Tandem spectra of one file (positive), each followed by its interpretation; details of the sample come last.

Scan(id=1, prec_mz=252.0778, precursor_charge="1+", ce=53, peakList=[(68.9974,457,"C3HO2+ loss of C10H14ClN"),(115.0547,455,"C9H7+ loss of C4H8ClNO2"),(125.0159,573,"C7H6Cl+ loss of C6H9NO2"),(128.0626,324,"C10H8+•"),(129.0702,479,"C10H9+ loss of C3H6ClNO2"),(130.0783,331,"C10H10+•"),(139.0545,588,"C11H7+ loss of C2H8ClNO2"),(140.0625,260,"C11H8+•"),(149.0163,218,"C9H6Cl+ loss of C4H9NO2"),(157.0654,446,"C11H9O+ loss of C2H6ClNO"),(158.0733,172),(168.0576,615,"C9H11ClN+ loss of C4H4O2"),(175.0311,232,"C11H8Cl+ loss of C2H7NO2"),(185.0604,718,"C9H12ClNO+•"),(186.0684,641,"C9H13ClNO+ loss of C4H2O"),(193.0423,847,"C11H10ClO+ loss of C2H5NO"),(221.0369,1000,"C12H10ClO2+ loss of CH5N"),(252.0795,703,"C13H15ClNO2+ (precursor)")])
Likely formula C13H14ClNO2 ([M+H]+, ion C13H15ClNO2+). RT 368 s.

Scan(id=2, prec_mz=128.1067, precursor_charge="1+", ce=53, peakList=[(70.0289,440,"C3H4NO+ loss of C4H10"),(72.0446,550,"C3H6NO+ loss of C4H8"),(82.0651,227,"C5H8N+ loss of C2H6O"),(128.1073,1000,"C7H14NO+ (precursor)")])
The ion is C7H14NO+. RT 368 s.

Scan(id=3, prec_mz=113.1071, precursor_charge="1+", ce=53, peakList=[(51.0398,31),(72.0810,255,"C4H10N+ loss of C2H3N"),(91.9497,63),(113.1076,1000,"C6H13N2+ (precursor)")])
The ion is C6H13N2+. RT 371 s.

Scan(id=4, prec_mz=174.1121, precursor_charge="1+", ce=53, peakList=[(57.0340,139,"C3H5O+ loss of C5H11NO2"),(58.0655,120,"C3H8N+ loss of C5H8O3"),(59.0731,127),(60.0813,134,"C3H10N+ loss of C5H6O3"),(85.0286,571,"C4H5O2+ loss of C4H11NO"),(102.0921,123,"C5H12NO+ loss of C3H4O2"),(117.0550,1000,"C5H9O3+ loss of C3H7N"),(119.8748,112)])
The ion is C8H16NO3+. RT 371 s.

Scan(id=5, prec_mz=342.2628, precursor_charge="1+", ce=53, peakList=[(55.0547,60,"C4H7+"),(57.0339,86,"C3H5O+"),(57.0702,88,"C4H9+"),(59.0573,68),(59.9956,60),(60.0813,92,"C3H10N+"),(68.0945,59),(85.0287,1000,"C4H5O2+"),(194.8992,86),(283.2635,263,"C18H35O2+ loss of CHNO2"),(342.2654,459,"C19H36NO4+ (precursor)")])
The ion is C19H36NO4+. RT 375 s.

Scan(id=6, prec_mz=226.0990, precursor_charge="1+", ce=53, peakList=[(53.9488,176),(89.0391,500,"C7H5+ loss of C5H12ClNO"),(95.0498,185,"C6H7O+ loss of C6H10ClN"),(116.9719,197),(125.0157,1000,"C7H6Cl+ loss of C5H11NO"),(127.0125,937),(128.0634,254,"C10H8+•"),(209.0735,247,"C12H14ClO+ loss of NH3"),(220.8560,192)])
The ion is C12H17ClNO+. RT 378 s.

Scan(id=7, prec_mz=316.2474, precursor_charge="1+", ce=53, peakList=[(57.0340,81,"C3H5O+"),(60.0812,88,"C3H10N+"),(84.0813,37),(85.0287,1000,"C4H5O2+"),(231.0712,23),(316.2489,323,"C17H34NO4+ (precursor)")])
The ion is C17H34NO4+. RT 381 s.

Scan(id=8, prec_mz=314.2318, precursor_charge="1+", ce=53, peakList=[(55.0546,71,"C4H7+"),(57.0339,53,"C3H5O+"),(58.0655,28),(59.0735,22),(60.0812,119,"C3H10N+"),(69.0701,60,"C5H9+"),(84.0812,56,"C5H10N+"),(85.0287,1000,"C4H5O2+"),(91.9517,29),(314.2326,362,"C17H32NO4+ (precursor)")])
The ion is C17H32NO4+. RT 384 s.

Scan(id=9, prec_mz=125.1071, precursor_charge="1+", ce=53, peakList=[(68.0498,38,"C4H6N+ loss of C3H7N"),(89.0391,73),(91.9524,40),(97.0763,233,"C5H9N2+ loss of C2H4"),(98.9999,41),(125.1077,1000,"C7H13N2+ (precursor)")])
The ion is C7H13N2+. RT 388 s.

Scan(id=10, prec_mz=128.1067, precursor_charge="1+", ce=53, peakList=[(55.0549,44,"C4H7+ loss of C3H7NO"),(57.0338,22,"C3H5O+ loss of C4H9N"),(58.0656,77,"C3H8N+ loss of C4H6O"),(63.8960,21),(66.9928,25),(68.0497,25,"C4H6N+ loss of C3H8O"),(70.0654,381,"C4H8N+ loss of C3H6O"),(82.0653,37,"C5H8N+ loss of C2H6O"),(84.0810,350,"C5H10N+ loss of C2H4O"),(86.0603,134,"C4H8NO+ loss of C3H6"),(91.9502,28),(100.0761,110,"C5H10NO+ loss of C2H4"),(110.0972,29,"C7H12N+ loss of H2O"),(128.1075,1000,"C7H14NO+ (precursor)")])
The ion is C7H14NO+. RT 394 s.

Scan(id=11, prec_mz=436.1592, precursor_charge="1+", ce=53, peakList=[(55.0184,133,"C3H3O+"),(67.0545,197,"C5H7+"),(79.0545,301,"C6H7+"),(85.0288,237,"C4H5O2+"),(91.0547,124,"C7H7+"),(95.0130,118,"C5H3O2+"),(95.0495,333,"C6H7O+"),(103.0545,230,"C8H7+"),(105.0702,606,"C8H9+"),(107.0495,1000,"C7H7O+"),(113.0242,114,"C5H5O3+"),(123.0446,774,"C7H7O2+"),(131.0345,96,"C5H7O4+"),(133.0648,505,"C9H9O+"),(141.0181,136,"C6H5O4+"),(243.1018,449,"C15H15O3+ loss of C6H11NO6"),(383.1135,217,"C21H19O7+ loss of 2 H2O + NH3"),(436.1619,274,"C21H26NO9+ (precursor)")])
The ion is C21H26NO9+. RT 395 s.

Scan(id=12, prec_mz=184.0636, precursor_charge="1+", ce=53, peakList=[(56.0500,22),(58.0657,141,"C3H8N+ loss of C2H6O4S"),(59.0733,51),(60.0812,532,"C3H10N+ loss of C2H4O4S"),(71.0732,52),(82.0656,39),(84.0446,41,"C4H6NO+ loss of CH8O3S"),(86.0966,39),(104.1073,1000,"C5H14NO+ loss of SO3"),(121.8864,20),(148.0400,28),(166.0501,24),(184.0643,366,"C5H14NO4S+ (precursor)")])
The ion is C5H14NO4S+. Class: Organic sulfuric acids and derivatives. RT 401 s.

Scan(id=13, prec_mz=218.1131, precursor_charge="1+", ce=53, peakList=[(70.0654,1000,"C4H8N+ loss of C4H8N2O4"),(94.1154,62),(94.8999,79),(101.9845,65),(113.0715,108,"C5H9N2O+ loss of C3H7NO3"),(114.0556,156,"C5H8NO2+ loss of C3H8N2O2"),(141.1504,72),(153.9372,75),(159.0770,162,"C6H11N2O3+ from *C(CCCNC(N)=O)C(=O)O"),(201.0885,89,"C8H13N2O4+ loss of NH3"),(214.7817,76)])
Acetylcitrulline, CC(=O)NC(CCCNC(N)=O)C(=O)O; C8H15N3O4, [M+H]+. No standard was run. RT 402 s.
Ranked candidates for C8H15N3O4 [M+H]+: Acetylcitrulline, CC(=O)NC(CCCNC(N)=O)C(=O)O: 90%; other: 10%

Scan(id=14, prec_mz=216.1590, precursor_charge="1+", ce=53, peakList=[(55.0545,61,"C4H7+ loss of C7H15NO3"),(56.0500,738,"C3H6N+ loss of C8H16O3"),(57.9925,48,"CNO2+ loss of C10H22O"),(69.0702,150,"C5H9+ loss of C6H13NO3"),(70.0655,106,"C4H8N+ loss of C7H14O3"),(83.9999,56),(86.0967,225,"C5H12N+ loss of C6H10O3"),(92.9006,231),(102.0553,138,"C4H8NO2+ loss of C7H14O"),(112.1125,587,"C7H14N+ loss of C4H8O3"),(130.1229,73,"C7H16NO+ loss of C4H6O2"),(133.9286,67),(151.9386,121),(158.1181,1000,"C8H16NO2+ loss of C3H6O")])
Likely formula C11H21NO3 ([M+H]+, ion C11H22NO3+). Class: Carboxylic acids and derivatives. RT 404 s.
Ranked candidates for C11H21NO3 [M+H]+: CC(=O)CC(C)NC(CC(C)C)C(=O)O: 30%; CCC(C)C(NC(C)CC(C)=O)C(=O)O: 6%; other: 64%

Scan(id=15, prec_mz=365.2425, precursor_charge="1+", ce=53, peakList=[(67.0546,80,"C5H7+"),(79.0546,130,"C6H7+"),(81.0703,91,"C6H9+"),(84.0447,554,"C4H6NO+"),(91.0544,231,"C7H7+"),(93.0699,94,"C7H9+"),(95.0495,78,"C6H7O+"),(105.0701,226,"C8H9+"),(117.0708,84,"C9H9+"),(119.0855,128,"C9H11+"),(121.1021,90,"C9H13+"),(130.0504,197,"C5H8NO3+"),(131.0864,79,"C10H11+"),(147.0770,167,"C5H11N2O3+"),(203.1434,195,"C14H19O+ loss of C6H14N2O3"),(219.1748,1000,"C15H23O+ loss of C5H10N2O3"),(243.0067,76),(361.6606,73)])
Likely formula C20H32N2O4 ([M+H]+, ion C20H33N2O4+). RT 404 s.
Ranked candidates for C20H32N2O4 [M+H]+: CC(C)(C)c1cc(CNC(CCC(N)=O)C(=O)O)cc(C(C)(C)C)c1O (in silico): 9%; CC(C)(C)c1cc(CNC(=O)CCC(N)C(=O)O)cc(C(C)(C)C)c1O (in silico): 5%; other: 86%

Scan(id=16, prec_mz=201.0866, precursor_charge="1+", ce=53, peakList=[(51.0427,31),(70.0655,1000,"C4H8N+ loss of C4H5NO4"),(86.0605,33),(91.9507,45),(107.1411,29),(113.0712,206,"C5H9N2O+ loss of C3H4O3"),(114.0552,147,"C5H8NO2+ loss of C3H5NO2"),(115.0867,54,"C5H11N2O+ loss of C3H2O3"),(124.0415,36),(159.0767,134,"C6H11N2O3+ loss of C2H2O")])
The ion is C8H13N2O4+. RT 405 s.

Scan(id=17, prec_mz=288.2161, precursor_charge="1+", ce=53, peakList=[(51.0409,182),(85.0287,1000,"C4H5O2+"),(91.9509,271),(236.2827,216),(288.2173,286,"C15H30NO4+ (precursor)")])
The ion is C15H30NO4+. RT 407 s.

Scan(id=18, prec_mz=286.2005, precursor_charge="1+", ce=53, peakList=[(55.0547,201,"C4H7+"),(57.0340,114,"C3H5O+"),(58.9372,61),(79.9050,82),(85.0287,1000,"C4H5O2+"),(179.9873,69),(208.8753,70),(226.8110,72),(286.2029,413,"C15H28NO4+ (precursor)")])
The ion is C15H28NO4+. Class: Fatty Acyls. RT 408 s.

Scan(id=19, prec_mz=880.5885, precursor_charge="1+", ce=53, peakList=[(65.0390,83,"C5H5+"),(67.0546,921,"C5H7+"),(69.0700,81,"C5H9+"),(79.0546,354,"C6H7+"),(81.0701,509,"C6H9+"),(91.0545,191,"C7H7+"),(91.9500,244),(93.0703,97,"C7H9+"),(95.0491,100,"C6H7O+"),(95.0859,208,"C7H11+"),(98.9846,127,"H4O4P+"),(146.9594,60),(236.7528,52),(315.7164,58),(603.5349,1000,"C39H71O4+"),(722.3931,62),(857.7056,84)])
Lipid: PI 36:2 (C45H83O13P, [M+NH4]+). RT 428 s.

Scan(id=20, prec_mz=301.1386, precursor_charge="1+", ce=53, peakList=[(57.0337,216,"C3H5O+"),(71.0130,230,"C3H3O2+"),(79.0544,487,"C6H7+"),(84.0974,190),(91.0546,242,"C7H7+"),(91.9525,581),(93.0576,673,"C6H7N+•"),(95.0496,212,"C6H7O+"),(106.0656,856,"C7H8N+ loss of C6H13NO6"),(108.0812,287,"C7H10N+ loss of C6H11NO6"),(134.0605,1000,"C8H8NO+ loss of C5H13NO5"),(151.0871,720,"C8H11N2O+ loss of C5H10O5"),(174.1082,182),(283.1301,408,"C13H19N2O5+ loss of H2O")])
Likely formula C13H20N2O6 ([M+H]+, ion C13H21N2O6+). RT 428 s.

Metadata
Organism or sample type: Rattus norvegicus
Mass spectrometer: Thermo Q Exactive Orbitrap
Material: serum
Dose: 15 mg/kg/day
Time: 3 weeks treatment
Health: control (group housed)
Treatment: fluoxetine
Sample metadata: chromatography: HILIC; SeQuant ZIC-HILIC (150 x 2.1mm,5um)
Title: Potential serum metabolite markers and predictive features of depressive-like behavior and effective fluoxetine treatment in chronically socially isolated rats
